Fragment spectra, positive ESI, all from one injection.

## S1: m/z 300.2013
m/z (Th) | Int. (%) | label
89.0576 | 4.1 | 
111.0795 | 3.5 | 
133.0812 | 10.8 | 
177.1074 | 2.4 | 
179.1092 | 4.0 | 
185.0797 | 4.3 | 
207.0658 | 3.2 | 
209.0503 | 3.3 | 
209.1191 | 3.3 | 
239.0886 | 3.2 | 
239.1427 | 4.5 | 
283.1757 | 100.0 | C12H27O7+ (NH3 lost)
284.1457 | 3.4 | 
284.1794 | 16.9 | 
285.1916 | 3.7 | 
300.2038 | 11.7 | C12H30NO7+ precursor
Composition C12H30NO7+; not identified further. Another ion of the same compound would help confirm this. Elutes at 2.3 min.

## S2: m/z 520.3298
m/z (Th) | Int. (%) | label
89.0598 | 4.3 | C4H9O2+
131.0736 | 4.8 | 
132.0730 | 5.6 | 
133.0883 | 30.2 | 
150.9730 | 6.0 | 
177.1126 | 28.6 | C8H17O4+
181.0441 | 4.1 | 
219.1018 | 4.6 | C13H15O3+
221.1123 | 3.9 | 
221.1391 | 12.1 | C10H21O5+
223.1303 | 5.4 | 
227.0867 | 6.7 | 
262.1046 | 6.0 | 
283.1526 | 7.1 | C15H23O5+
325.2822 | 4.2 | 
327.2075 | 5.1 | 
335.9762 | 4.2 | 
379.0045 | 4.1 | 
459.1481 | 3.8 | 
459.2835 | 10.2 | 
480.4935 | 4.1 | 
486.2986 | 7.8 | 
503.3064 | 72.9 | C22H47O12+ (NH3 lost)
503.4583 | 4.0 | 
504.3089 | 15.6 | 
505.3076 | 4.0 | 
507.9978 | 4.1 | 
520.3312 | 100.0 | C22H50NO12+ precursor
Composition C22H50NO12+; not identified further. Likely class: Organooxygen compounds. Elutes at 2.9 min.

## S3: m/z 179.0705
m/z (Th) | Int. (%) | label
147.0412 | 14.9 | 
161.0602 | 21.8 | C10H9O2+ (H2O lost)
162.0628 | 5.3 | 
179.0695 | 100.0 | C10H11O3+ precursor
Likely formula C10H10O3 ([M+H]+, ion C10H11O3+). Elutes at 3.2 min.
Candidates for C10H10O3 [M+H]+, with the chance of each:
  Coniferyl aldehyde, COc1cc(C=CC=O)ccc1O, p=0.30
  3-(3-hydroxy-4-methoxyphenyl)prop-2-enal, COc1ccc(C=CC=O)cc1O, p=0.04
  4-methoxy-1-oxaspiro[4.5]deca-3,6,9-trien-8-one, COC1=CCOC12C=CC(=O)C=C2, p=0.03
  not listed, p=0.63

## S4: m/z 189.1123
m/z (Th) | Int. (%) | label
97.1013 | 11.5 | C7H13+ (C2H4O4 lost)
125.0971 | 6.7 | C8H13O+ (CH2O2 + H2O lost)
126.0996 | 5.1 | 
143.1072 | 4.3 | C8H15O2+ (CH2O2 lost)
163.0444 | 2.4 | 
171.1010 | 11.9 | C9H15O3+ (H2O lost)
172.0974 | 4.2 | 
189.1117 | 100.0 | C9H17O4+ precursor
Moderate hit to Azelaic acid, O=C(O)CCCCCCCC(=O)O; C9H16O4 as [M+H]+. The formula is firmer than the structure. Shorthand FA 9:1;O2. Class: Fatty Acyls. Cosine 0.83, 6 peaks. Elutes at 3.3 min.

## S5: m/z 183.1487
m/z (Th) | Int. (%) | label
131.9761 | 3.2 | 
156.1387 | 100.0 | C9H18NO+ (HCN lost)
159.9717 | 12.8 | 
165.0919 | 5.7 | 
183.1487 | 95.7 | C10H19N2O+ precursor
Likely formula C10H18N2O ([M+H]+, ion C10H19N2O+). Elutes at 3.4 min.
Candidates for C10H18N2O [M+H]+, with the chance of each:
  2-methyl-2-(oxolan-2-ylmethylamino)butanenitrile, CCC(C)(C#N)NCC1CCCO1, p=0.04
  2-(oxolan-2-ylmethylamino)pentanenitrile, CCCC(C#N)NCC1CCCO1, p=0.03
  CN(CC1CCCO1)C(C)(C)C#N, p=0.03
  not listed, p=0.90

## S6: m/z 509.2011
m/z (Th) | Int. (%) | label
133.0868 | 2.1 | 
140.0446 | 3.3 | 
149.0598 | 2.1 | 
149.0968 | 2.4 | 
153.0598 | 2.8 | 
173.0963 | 2.1 | 
175.0324 | 2.1 | 
181.0494 | 100.0 | C9H9O4+
182.0521 | 26.4 | 
183.1357 | 2.3 | 
199.0568 | 9.3 | 
215.0977 | 2.5 | 
248.0733 | 2.5 | 
268.1486 | 2.1 | 
283.0828 | 5.1 | C13H15O7+
297.1565 | 2.0 | 
301.1037 | 2.9 | 
311.1597 | 2.8 | 
325.0900 | 15.8 | C15H17O8+ (C10H16O3 lost)
343.1020 | 32.4 | C15H19O9+ (C10H14O2 lost)
344.1077 | 3.2 | 
489.2747 | 2.8 | 
506.2119 | 2.2 | 
507.2823 | 2.0 | 
Likely formula C25H32O11 ([M+H]+, ion C25H33O11+). Likely class: Tannins. Elutes at 3.4 min.

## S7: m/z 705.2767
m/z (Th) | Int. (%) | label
110.0328 | 2.2 | 
137.0624 | 4.3 | 
155.0649 | 2.4 | 
181.0486 | 100.0 | C9H9O4+
182.0543 | 12.8 | 
199.0586 | 8.6 | C9H11O5+
200.0628 | 2.0 | 
308.0792 | 2.9 | 
309.1039 | 2.3 | 
325.1008 | 4.4 | 
327.1631 | 6.1 | C13H27O9+
343.1017 | 44.4 | C15H19O9+
344.1049 | 6.1 | 
345.1579 | 2.7 | 
391.1372 | 2.7 | 
396.2340 | 2.2 | 
463.1741 | 2.2 | 
Composition C35H45O15+; not identified further. Likely class: Lignan glycosides. Elutes at 3.6 min.

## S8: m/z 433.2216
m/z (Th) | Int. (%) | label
107.0505 | 21.6 | 
108.0478 | 5.4 | 
112.1126 | 5.1 | 
147.0836 | 9.3 | 
148.0858 | 5.2 | 
149.0530 | 7.1 | 
165.0505 | 4.7 | 
171.0794 | 5.4 | C12H11O+
173.0590 | 9.9 | C11H9O2+
173.0925 | 7.0 | 
179.1102 | 4.6 | 
181.0503 | 5.5 | C9H9O4+
187.1117 | 5.2 | C13H15O+
189.1251 | 10.4 | 
203.0692 | 9.7 | C12H11O3+
207.0668 | 6.0 | 
213.1239 | 6.5 | 
233.0749 | 5.8 | 
250.1234 | 4.8 | 
307.1681 | 100.0 | C21H23O2+ (C3H10O5 lost)
308.1744 | 23.0 | 
309.1819 | 10.9 | 
319.1809 | 5.3 | 
349.1790 | 25.5 | C23H25O3+ (CH8O4 lost)
361.1794 | 30.9 | C24H25O3+ (H8O4 lost)
362.1850 | 8.6 | 
417.2107 | 4.5 | 
433.2204 | 8.1 | 
Likely formula C24H32O7 ([M+H]+, ion C24H33O7+). Elutes at 3.7 min.

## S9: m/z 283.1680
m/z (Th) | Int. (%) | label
107.0483 | 100.0 | C7H7O+ (C12H16O lost)
108.0523 | 5.9 | 
129.0897 | 6.2 | C7H13O2+ (C12H10 lost)
139.1547 | 7.0 | 
151.0721 | 7.4 | 
175.1037 | 3.6 | 
189.1259 | 26.2 | C13H17O+ (C6H6O lost)
247.1658 | 6.9 | 
259.0158 | 2.5 | 
283.1656 | 48.7 | C19H23O2+ precursor
Composition C19H23O2+; not identified further. Elutes at 3.7 min.
Candidates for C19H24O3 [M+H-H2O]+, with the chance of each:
  Centrolobol, Oc1ccc(CCCCC(O)CCc2ccc(O)cc2)cc1, p=0.10
  not listed, p=0.90

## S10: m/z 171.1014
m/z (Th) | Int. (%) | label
79.0504 | 1.6 | 
80.0564 | 4.1 | 
93.0710 | 2.2 | C7H9+ (C2H6O3 lost)
97.1029 | 3.2 | 
99.0434 | 18.3 | C5H7O2+ (C4H8O lost)
101.0232 | 10.4 | C4H5O3+ (C5H10 lost)
107.0874 | 9.1 | 
111.0438 | 5.7 | C6H7O2+ (C3H8O lost)
111.0804 | 4.8 | C7H11O+ (C2H4O2 lost)
112.0529 | 3.0 | 
125.0987 | 3.0 | 
135.0796 | 7.9 | C9H11O+ (2 H2O lost)
153.0923 | 6.9 | 
171.1013 | 100.0 | C9H15O3+ precursor
Likely formula C9H14O3 ([M+H]+, ion C9H15O3+). Elutes at 4.1 min.

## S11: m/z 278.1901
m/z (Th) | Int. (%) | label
91.0539 | 2.3 | C7H7+ (C13H17N lost)
92.0554 | 0.5 | 
105.0695 | 2.9 | C8H9+ (C12H15N lost)
106.0736 | 0.6 | 
117.0680 | 3.3 | 
129.0672 | 0.5 | 
155.0845 | 1.8 | C12H11+ (C8H13N lost)
178.0786 | 1.6 | 
179.0863 | 1.4 | C14H11+ (C6H13N lost)
191.0845 | 4.8 | C15H11+ (C5H13N lost)
192.0874 | 0.7 | 
193.0986 | 0.6 | 
203.0815 | 0.5 | 
204.0919 | 1.2 | 
205.1000 | 3.1 | C16H13+ (C4H11N lost)
218.1073 | 2.6 | C17H14+•
231.1263 | 0.5 | 
233.1313 | 17.5 | C18H17+ (C2H7N lost)
234.1336 | 2.8 | 
278.1895 | 100.0 | C20H24N+ precursor
Composition C20H24N+; not identified further. Likely class: Dibenzocycloheptenes. Elutes at 4.2 min.

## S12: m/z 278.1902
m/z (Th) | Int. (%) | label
91.0538 | 1.9 | C7H7+ (C13H17N lost)
105.0709 | 2.2 | C8H9+ (C12H15N lost)
117.0704 | 2.7 | C9H9+ (C11H15N lost)
155.0850 | 1.1 | C12H11+ (C8H13N lost)
178.0757 | 1.3 | 
179.0841 | 1.8 | C14H11+ (C6H13N lost)
191.0849 | 5.2 | C15H11+ (C5H13N lost)
192.0897 | 0.9 | 
193.1005 | 0.6 | C15H13+ (C5H11N lost)
203.0855 | 1.0 | 
204.0907 | 1.2 | 
205.1007 | 2.6 | C16H13+ (C4H11N lost)
218.1071 | 2.3 | C17H14+•
233.1323 | 13.0 | C18H17+ (C2H7N lost)
234.1371 | 1.8 | 
278.1900 | 100.0 | C20H24N+ precursor
Composition C20H24N+; not identified further. Likely class: Dibenzocycloheptenes. Elutes at 4.2 min.

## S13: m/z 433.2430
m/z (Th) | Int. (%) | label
113.0584 | 4.7 | C6H9O2+
121.0650 | 6.7 | C8H9O+
125.0986 | 5.4 | 
169.1195 | 4.0 | 
183.0905 | 5.0 | 
189.1120 | 14.2 | C9H17O4+
190.1104 | 4.4 | 
191.0716 | 5.3 | C11H11O3+
193.0906 | 5.3 | 
205.1189 | 5.5 | 
208.0830 | 4.4 | 
227.1277 | 49.4 | C12H19O4+
227.1619 | 5.4 | 
233.0687 | 4.4 | 
233.1124 | 5.1 | 
240.0942 | 4.0 | 
245.1386 | 100.0 | C12H21O5+ (C9H16O4 lost)
246.1461 | 9.8 | 
246.1775 | 6.4 | 
263.1471 | 8.9 | C12H23O6+ (C9H14O3 lost)
287.1547 | 4.0 | 
299.2322 | 4.0 | 
315.1611 | 6.8 | C19H23O4+ (C2H14O5 lost)
397.2176 | 9.7 | 
399.2281 | 4.4 | 
415.2371 | 44.3 | 
416.2320 | 5.7 | 
417.2313 | 5.8 | 
Ion formula probably C21H37O9+. Elutes at 4.4 min.

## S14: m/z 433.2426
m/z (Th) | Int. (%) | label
97.0969 | 6.5 | 
98.1053 | 6.2 | 
109.0630 | 5.8 | 
125.0919 | 5.0 | 
171.1007 | 4.9 | C9H15O3+
173.0917 | 6.0 | 
182.9729 | 6.6 | 
189.1120 | 14.2 | C9H17O4+
190.1150 | 5.7 | 
203.1205 | 5.9 | 
218.1000 | 11.1 | 
221.0818 | 6.1 | C12H13O4+
222.1443 | 6.5 | 
227.1276 | 95.0 | C12H19O4+
228.1332 | 11.9 | 
229.1245 | 5.0 | 
237.0201 | 4.8 | 
245.1387 | 63.1 | C12H21O5+ (C9H16O4 lost)
246.1513 | 6.9 | 
261.1118 | 5.0 | 
334.1922 | 6.2 | 
378.2657 | 5.1 | 
389.0050 | 5.2 | 
397.2212 | 36.4 | C21H33O7+ (2 H2O lost)
398.2401 | 7.2 | 
415.2345 | 100.0 | C21H35O8+ (H2O lost)
416.2386 | 16.6 | 
417.2345 | 8.7 | 
Ion formula probably C21H37O9+. Elutes at 4.5 min.

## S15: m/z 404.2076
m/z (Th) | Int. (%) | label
85.0281 | 4.8 | C4H5O2+
93.0684 | 8.8 | 
105.0707 | 100.0 | C8H9+
105.1386 | 3.5 | 
106.0699 | 7.5 | 
111.0451 | 4.1 | C6H7O2+
121.0649 | 34.6 | C8H9O+
127.0396 | 3.8 | 
129.0520 | 4.4 | 
147.0643 | 13.6 | C6H11O4+
169.1229 | 5.6 | C10H17O2+
185.0566 | 4.6 | 
188.1229 | 5.8 | 
194.1284 | 3.9 | 
197.0938 | 6.1 | 
215.1273 | 3.1 | 
234.0551 | 4.2 | 
237.1427 | 3.8 | 
267.1249 | 17.9 | C17H17NO2+•
268.1281 | 5.3 | 
281.0965 | 3.7 | 
293.1095 | 6.0 | 
317.2188 | 3.4 | 
364.1359 | 4.3 | 
370.2745 | 4.3 | 
385.2334 | 3.7 | 
387.1825 | 36.6 | C22H27O6+ (NH3 lost)
388.1774 | 7.1 | C21H26NO6+ (CH4 lost)
Likely formula C22H26O6 ([M+NH4]+, ion C22H30NO6+). Elutes at 4.8 min.
Candidates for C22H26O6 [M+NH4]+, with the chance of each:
  Cc1ccc(C2OC3COC(c4ccc(C)cc4)OC3C(C(O)CO)O2)cc1, p=0.47
  Cc1cccc(C2OC3COC(c4cccc(C)c4)OC3C(C(O)CO)O2)c1, p=0.06
  Cc1ccccc1C1OC2COC(c3ccccc3C)OC2C(C(O)CO)O1, p=0.05
  Cc1ccc(C2OCC(C3OC(c4ccc(C)cc4)OC3C(O)CO)O2)cc1, p=0.04
  not listed, p=0.38

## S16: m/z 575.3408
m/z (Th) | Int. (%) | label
109.0686 | 9.9 | 
125.0937 | 8.8 | 
163.1069 | 9.2 | 
171.1030 | 35.9 | 
172.1152 | 9.9 | 
189.1120 | 23.1 | C9H17O4+
190.1161 | 13.5 | 
203.1060 | 10.3 | C13H15O2+
227.1291 | 97.9 | C12H19O4+
245.1389 | 28.4 | C12H21O5+
246.1333 | 10.4 | 
267.1943 | 9.7 | C16H27O3+
307.2023 | 10.0 | 
313.1982 | 13.9 | C17H29O5+
326.1210 | 9.0 | 
333.1964 | 10.0 | 
369.2306 | 72.5 | 
370.2321 | 10.0 | 
387.2367 | 100.0 | C20H35O7+ (C9H16O4 lost)
397.2278 | 16.0 | 
399.2366 | 8.7 | C21H35O7+ (C8H16O4 lost)
415.2297 | 55.9 | C21H35O8+ (C8H16O3 lost)
416.2338 | 19.3 | 
539.3294 | 36.2 | 
540.3285 | 13.8 | C29H48O9+•
557.3339 | 65.4 | C29H49O10+ (H2O lost)
558.3333 | 21.8 | 
573.3005 | 13.7 | 
Likely formula C29H50O11 ([M+H]+, ion C29H51O11+). Likely class: Glycerolipids. Elutes at 5.2 min.

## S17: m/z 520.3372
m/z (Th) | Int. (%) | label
86.0996 | 4.1 | 
104.1071 | 21.5 | C5H14NO+
166.0597 | 1.6 | 
171.0989 | 1.5 | 
173.0981 | 1.6 | 
184.0736 | 65.6 | C5H15NO4P+
185.0778 | 2.8 | 
211.0981 | 2.1 | 
213.1318 | 2.0 | 
213.1603 | 1.5 | 
229.0870 | 1.4 | 
229.1482 | 1.5 | 
237.0076 | 1.6 | 
256.2610 | 1.7 | 
258.1121 | 2.5 | 
265.1945 | 1.6 | 
275.1908 | 1.4 | 
401.3246 | 1.7 | 
403.2090 | 1.7 | 
405.2752 | 1.5 | 
467.2791 | 1.5 | 
473.1681 | 1.8 | 
502.3268 | 5.5 | C26H49NO6P+ (H2O lost)
503.3371 | 2.7 | 
517.3293 | 1.5 | 
520.3379 | 100.0 | C26H51NO7P+ precursor
Lipid: LPC 18:2 (C26H50NO7P, [M+H]+). Elutes at 5.7 min.

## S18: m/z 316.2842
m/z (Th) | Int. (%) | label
98.0973 | 7.3 | C6H12N+
101.0602 | 6.8 | C5H9O2+
116.1058 | 14.8 | C6H14NO+
134.1166 | 40.5 | C6H16NO2+ (C12H22O lost)
135.1231 | 8.9 | 
153.1318 | 5.5 | 
201.1186 | 6.3 | 
237.1409 | 1.7 | 
241.2123 | 1.6 | 
255.2386 | 6.5 | 
257.1900 | 5.8 | 
267.2829 | 3.7 | 
269.2711 | 4.8 | 
296.2893 | 4.0 | 
298.2415 | 4.6 | 
298.2725 | 40.8 | C18H36NO2+ (H2O lost)
299.2675 | 1.9 | 
314.1558 | 6.1 | 
314.2936 | 6.2 | 
316.2833 | 100.0 | C18H38NO3+ precursor
Likely formula C18H37NO3 ([M+H]+, ion C18H38NO3+). Elutes at 5.7 min.
Candidates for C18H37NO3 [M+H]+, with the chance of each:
  N,N-bis(3-hydroxypropyl)dodecanamide, CCCCCCCCCCCC(=O)N(CCCO)CCCO, p=0.16
  N,N-bis(2-hydroxypropyl)dodecanamide, CCCCCCCCCCCC(=O)N(CC(C)O)CC(C)O, p=0.12
  not listed, p=0.72

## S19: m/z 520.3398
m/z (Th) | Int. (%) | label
93.0731 | 3.2 | 
97.0671 | 2.2 | 
104.1084 | 34.2 | 
159.1121 | 2.9 | 
163.0112 | 2.6 | 
163.0719 | 2.6 | 
166.0632 | 2.5 | 
176.0794 | 2.8 | 
177.0875 | 2.8 | 
181.0227 | 2.6 | 
184.0725 | 75.1 | C5H15NO4P+
185.0755 | 2.8 | 
203.1382 | 2.5 | 
205.1557 | 2.8 | 
211.1078 | 2.2 | 
212.1301 | 3.3 | 
250.1499 | 2.5 | 
253.0988 | 2.6 | 
258.1098 | 5.0 | C8H21NO6P+
321.9413 | 2.5 | 
329.1780 | 2.4 | 
337.2827 | 5.1 | 
351.2235 | 2.6 | 
363.2320 | 2.4 | 
369.1965 | 2.9 | 
397.2610 | 2.3 | 
405.1665 | 2.5 | 
520.3388 | 100.0 | C26H51NO7P+ precursor
[M+H]+ of LPC 18:2, C26H50NO7P (rule-based lipid annotation). Elutes at 5.7 min.

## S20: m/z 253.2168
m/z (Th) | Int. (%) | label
95.0874 | 16.0 | 
97.1026 | 53.8 | 
111.0821 | 16.0 | 
111.1169 | 39.6 | C8H15+ (C8H14O2 lost)
123.9119 | 4.9 | 
125.1323 | 14.2 | C9H17+ (C7H12O2 lost)
137.0967 | 31.9 | C9H13O+ (C7H16O lost)
139.1104 | 18.1 | C9H15O+ (C7H14O lost)
147.1184 | 20.1 | 
159.1106 | 28.8 | 
165.1243 | 24.3 | 
175.1440 | 13.2 | 
186.0945 | 17.0 | 
191.1802 | 31.9 | C14H23+ (C2H6O2 lost)
207.1943 | 22.2 | 
217.1956 | 87.5 | C16H25+ (2 H2O lost)
235.2053 | 100.0 | C16H27O+ (H2O lost)
237.2202 | 12.2 | 
253.2143 | 41.0 | C16H29O2+ precursor
Likely formula C16H28O2 ([M+H]+, ion C16H29O2+). Elutes at 5.8 min.

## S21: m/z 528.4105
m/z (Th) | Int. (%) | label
89.0588 | 5.5 | C4H9O2+
117.0894 | 1.6 | 
133.0878 | 5.4 | 
134.0918 | 2.1 | 
141.1646 | 1.5 | 
177.1120 | 10.6 | C8H17O4+
178.1099 | 1.2 | 
179.1246 | 1.6 | 
185.1903 | 2.8 | C12H25O+
221.1385 | 2.4 | C10H21O5+
229.2138 | 3.9 | 
263.2020 | 1.1 | 
273.2442 | 4.7 | 
283.1757 | 1.8 | 
309.1917 | 1.4 | 
327.2044 | 2.0 | 
371.2278 | 4.7 | C16H35O9+ (C10H23N lost)
372.2285 | 1.9 | 
382.2122 | 1.2 | 
467.3530 | 2.6 | 
511.3854 | 53.8 | C26H55O9+ (NH3 lost)
512.3842 | 13.8 | 
513.3937 | 2.2 | 
514.3882 | 1.3 | 
526.2968 | 1.7 | 
528.4082 | 100.0 | C26H58NO9+ precursor
Likely formula C26H54O9 ([M+NH4]+, ion C26H58NO9+). Likely class: Organooxygen compounds. Elutes at 5.9 min.
Candidates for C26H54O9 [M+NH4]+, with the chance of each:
  CCCCCCCCCCOCCOCCOCCOCCOCCOCCOCCOCCO, p=0.48
  CC(C)CCCCCCCOCCOCCOCCOCCOCCOCCOCCOCCO, p=0.05
  CCCCCC(CCC)COCCOCCOCCOCCOCCOCCOCCOCCO, p=0.04
  not listed, p=0.43

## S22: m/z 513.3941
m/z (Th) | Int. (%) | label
89.0622 | 3.4 | 
121.0985 | 6.3 | 
161.1297 | 7.3 | 
177.1585 | 4.0 | 
187.1488 | 8.7 | C14H19+
189.1624 | 35.3 | C14H21+
190.1622 | 4.4 | 
191.1796 | 29.1 | C14H23+
192.1839 | 5.2 | 
201.1645 | 7.0 | C15H21+
203.1782 | 51.0 | C15H23+
204.1833 | 20.7 | 
235.1675 | 4.9 | C15H23O2+
249.1877 | 7.5 | 
251.1261 | 4.0 | C14H19O4+
261.1910 | 6.9 | 
263.2003 | 37.5 | C17H27O2+
264.1961 | 4.1 | 
267.1516 | 3.8 | 
393.3549 | 4.0 | 
451.3558 | 10.9 | C31H47O2+ (C2H6O2 lost)
452.3530 | 4.1 | 
453.3728 | 36.0 | C31H49O2+ (C2H4O2 lost)
454.3726 | 13.1 | 
497.3838 | 7.0 | 
511.2443 | 4.2 | 
511.3774 | 6.3 | 
513.3953 | 100.0 | C33H53O4+ precursor
Composition C33H53O4+; not identified further. Likely class: Prenol lipids. Elutes at 7.9 min.

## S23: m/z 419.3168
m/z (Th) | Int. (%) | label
85.1003 | 4.5 | C6H13+
127.1479 | 16.9 | C9H19+
149.0231 | 100.0 | C8H5O3+
150.0266 | 11.1 | 
167.0342 | 37.7 | C8H7O4+
168.0365 | 3.4 | 
275.1616 | 2.7 | 
293.1763 | 6.0 | C17H25O4+ (C9H18 lost)
294.1773 | 2.2 | 
417.3383 | 4.0 | 
Likely formula C26H42O4 ([M+H]+, ion C26H43O4+). Likely class: Benzene and substituted derivatives. Elutes at 8.6 min.
Candidates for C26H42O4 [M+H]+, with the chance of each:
  bis(4,6-dimethylheptan-2-yl) benzene-1,2-dicarboxylate, CC(C)CC(C)CC(C)OC(=O)c1ccccc1C(=O)OC(C)CC(C)CC(C)C, p=0.34
  Di(2,6-dimethyl-4-heptyl) phthalate, CC(C)CC(CC(C)C)OC(=O)c1ccccc1C(=O)OC(CC(C)C)CC(C)C, p=0.05
  Diisononyl phthalate, CC(C)CCCCCCOC(=O)c1ccccc1C(=O)OCCCCCCC(C)C, p=0.05
  not listed, p=0.56

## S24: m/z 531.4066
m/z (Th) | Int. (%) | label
85.1000 | 1.4 | C6H13+
97.1006 | 7.3 | C7H13+
98.0981 | 1.7 | 
99.1159 | 2.8 | C7H15+
105.0010 | 36.1 | C3H5O2S+
106.0033 | 1.5 | 
106.9945 | 3.5 | 
111.1178 | 8.7 | C8H15+
113.1237 | 2.7 | 
123.0099 | 10.4 | C3H7O3S+
125.1324 | 1.8 | C9H17+
127.1458 | 1.4 | 
169.1876 | 1.8 | 
171.0855 | 2.3 | 
171.1459 | 1.4 | 
185.1886 | 1.6 | C12H25O+
241.2081 | 1.4 | 
273.1852 | 25.1 | C18H25O2+
274.1955 | 2.9 | 
291.1979 | 14.7 | C15H31O3S+
292.2050 | 4.1 | 
345.2106 | 11.4 | C18H33O4S+ (C12H26O lost)
346.2113 | 5.1 | 
364.2233 | 1.6 | 
513.3970 | 2.0 | C30H57O4S+ (H2O lost)
529.2655 | 3.3 | 
529.3871 | 1.7 | 
531.4065 | 100.0 | C30H59O5S+ precursor
Level 3: C30H58O5S | [M+H]+ | CCCCCCCCCCCCOC(=O)CCSCCC(=O)OCCCCCCC(O)CCCCC or isomer Chain, branch and double-bond positions are not determined. Class: Organic acids and derivatives / Carboxylic acids and derivatives. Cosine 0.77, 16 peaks. Elutes at 8.9 min.

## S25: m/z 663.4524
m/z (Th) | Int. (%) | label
86.0162 | 2.2 | 
197.2319 | 2.6 | 
251.0438 | 5.3 | 
252.0477 | 4.2 | 
307.1084 | 2.1 | 
327.0789 | 21.7 | 
328.0797 | 4.4 | 
329.0816 | 4.0 | 
383.1404 | 22.1 | C22H24O4P+
384.1364 | 2.8 | 
423.2088 | 2.2 | 
439.1606 | 2.2 | 
439.2022 | 21.9 | C26H32O4P+
440.2023 | 9.6 | 
457.2182 | 2.0 | 
478.1543 | 1.7 | 
495.2655 | 44.1 | C30H40O4P+ (C12H24 lost)
496.2736 | 18.5 | C30H41O4P+•
497.2629 | 3.4 | 
512.1506 | 2.1 | 
551.3276 | 26.7 | C34H48O4P+ (C8H16 lost)
551.4364 | 2.4 | 
552.3398 | 17.5 | 
553.3455 | 2.4 | 
607.3868 | 29.3 | C38H56O4P+ (C4H8 lost)
608.3913 | 8.6 | 
609.3959 | 1.9 | 
663.4503 | 100.0 | C42H64O4P+ precursor
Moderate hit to Tris(2,4-di-tert-butylphenyl)phosphate, CC(C)(C)c1ccc(OP(=O)(Oc2ccc(C(C)(C)C)cc2C(C)(C)C)Oc2ccc(C(C)(C)C)cc2C(C)(C)C)c(C(C)(C)C)c1; C42H63O4P as [M+H]+. The formula is firmer than the structure. (Organic acids and derivatives / Organic phosphoric acids and derivatives). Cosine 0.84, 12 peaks. Elutes at 9.9 min.

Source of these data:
Sample origin: Homo sapiens
MS platform: maXis
Preparation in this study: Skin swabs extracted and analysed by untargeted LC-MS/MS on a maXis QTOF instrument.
Clinical group: psoriasis
Material: skin swab
Dataset: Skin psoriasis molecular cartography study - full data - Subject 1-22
